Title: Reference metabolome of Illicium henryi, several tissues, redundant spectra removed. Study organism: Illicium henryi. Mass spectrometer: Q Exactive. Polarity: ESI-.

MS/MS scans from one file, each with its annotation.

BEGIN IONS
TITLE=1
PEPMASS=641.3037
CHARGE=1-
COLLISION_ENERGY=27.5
59.0138 309 C2H3O2-
71.0138 229 C3H3O2-
73.0296 59 C3H5O2-
85.0295 86 C4H5O2-
89.0244 98 C3H5O3-
101.0244 164 C4H5O3-
113.0244 62 C5H5O3-
239.1658 63 C14H23O3-
255.1965 132 C15H27O3-
257.1761 399 C14H25O4-
417.2502 94 C21H37O8-
419.2295 217 C20H35O9-
581.2812 136 C26H45O14- (C2H4O2 lost)
641.3038 999 C28H49O16- precursor
END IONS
Ion formula C28H49O16-; adduct and structure open.

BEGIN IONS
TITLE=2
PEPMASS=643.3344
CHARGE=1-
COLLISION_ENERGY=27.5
59.0139 293 C2H3O2-
71.0138 307 C3H3O2-
73.0295 83 C3H5O2-
83.0139 88 C4H3O2-
85.0295 198 C4H5O2-
89.0245 73 C3H5O3-
101.0245 236 C4H5O3-
113.0246 172 C5H5O3-
136.0531 159 C8H8O2-•
165.0923 109 C10H13O2-
319.2282 116 C20H31O3-
481.2828 61 C26H41O8- (C6H10O5 lost)
481.3530 286 C28H49O6- (C4H2O7 lost)
643.3348 999 C32H51O13- precursor
END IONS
C32H51O13-; most likely C32H52O13 as [M-H]-. No structure assigned.

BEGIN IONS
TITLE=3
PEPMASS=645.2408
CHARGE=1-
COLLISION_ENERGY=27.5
85.0295 65 C4H5O2-
191.0563 999 C7H11O6-
337.0937 155 C16H17O8-
END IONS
Precursor ion composition C29H41O16-; no structure assigned.

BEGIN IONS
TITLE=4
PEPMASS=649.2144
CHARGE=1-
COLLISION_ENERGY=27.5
65.0033 155 C4HO-
83.0138 85 C4H3O2-
107.0139 267
123.0453 76 C7H7O2-
125.0245 185 C6H5O3-
150.0324 201 C8H6O3-•
151.0039 999
151.0401 243 C8H7O3-
152.0117 158 C7H4O4-•
175.0403 44 C10H7O3-
178.9988 134
285.0408 501 C15H9O6-
303.0514 150 C15H11O7-
435.0939 533 C20H19O11-
END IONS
Ion formula C31H37O15-; adduct and structure open.

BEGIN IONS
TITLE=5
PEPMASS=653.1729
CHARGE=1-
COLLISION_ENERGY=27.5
65.0033 176 C4HO-
83.0138 87 C4H3O2-
107.0139 267
123.0453 99 C7H7O2-
125.0245 177 C6H5O3-
150.0323 189 C8H6O3-•
151.0038 999
151.0402 244 C8H7O3-
152.0117 157 C7H4O4-•
178.9988 131
285.0409 500 C15H9O6-
303.0512 138 C15H11O7-
435.0940 460 C20H19O11-
436.0966 75
END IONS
C29H33O17-; most likely C29H34O17 as [M-H]-. No structure assigned. Likely class: Flavonoids.

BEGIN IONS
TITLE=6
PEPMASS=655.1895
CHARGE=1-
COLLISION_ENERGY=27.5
81.0344 33
117.0347 83 C8H5O-
123.0453 308 C7H7O2-
125.0244 53 C6H5O3-
145.0297 454 C9H5O2-
163.0401 35
167.0351 999 C8H7O4-
325.0933 116 C15H17O8-
329.0882 93 C14H17O9-
END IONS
Ion formula C29H35O17-; adduct and structure open.

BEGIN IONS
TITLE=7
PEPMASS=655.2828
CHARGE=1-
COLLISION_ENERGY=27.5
59.0138 229 C2H3O2-
71.0138 285 C3H3O2-
73.0294 258 C3H5O2-
85.0296 105 C4H5O2-
89.0244 205 C3H5O3-
99.0088 963 C4H3O3-
101.0244 201 C4H5O3-
113.0244 115 C5H5O3-
131.0350 174 C5H7O4-
161.0455 184 C6H9O5-
191.0563 323 C7H11O6-
221.0667 197 C8H13O7-
353.1089 116
655.2822 999 C28H47O17- precursor
END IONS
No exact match. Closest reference: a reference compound, CC1(C)C2CC(OC3OC(COC4OCC(O)(CO)C4O)C(O)C(O)C3O)C1(C)CC2O ([M+HCOO]- 509.2240), shifted by +146.0579 (+C6H10O4). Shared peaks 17, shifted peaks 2. That gives C27H46O15 ([M+HCOO]-). The formula is firmer than the structure.

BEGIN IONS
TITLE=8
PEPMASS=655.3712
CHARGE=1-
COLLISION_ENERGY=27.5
135.0450 43 C8H7O2-
136.0530 704 C8H8O2-•
149.0610 129 C9H9O2-
150.0690 83 C9H10O2-•
162.0687 44
164.0844 69
165.0921 548 C10H13O2-
171.1027 61 C9H15O3-
327.2180 244 C18H31O5-
432.2901 49
447.3127 137 C27H43O5-
475.3077 77 C28H43O6- (C6H12O6 lost)
493.3182 422 C28H45O7- (C6H10O5 lost)
655.3715 999 C34H55O12- precursor
END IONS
C34H55O12-; most likely C34H56O12 as [M-H]-. No structure assigned.
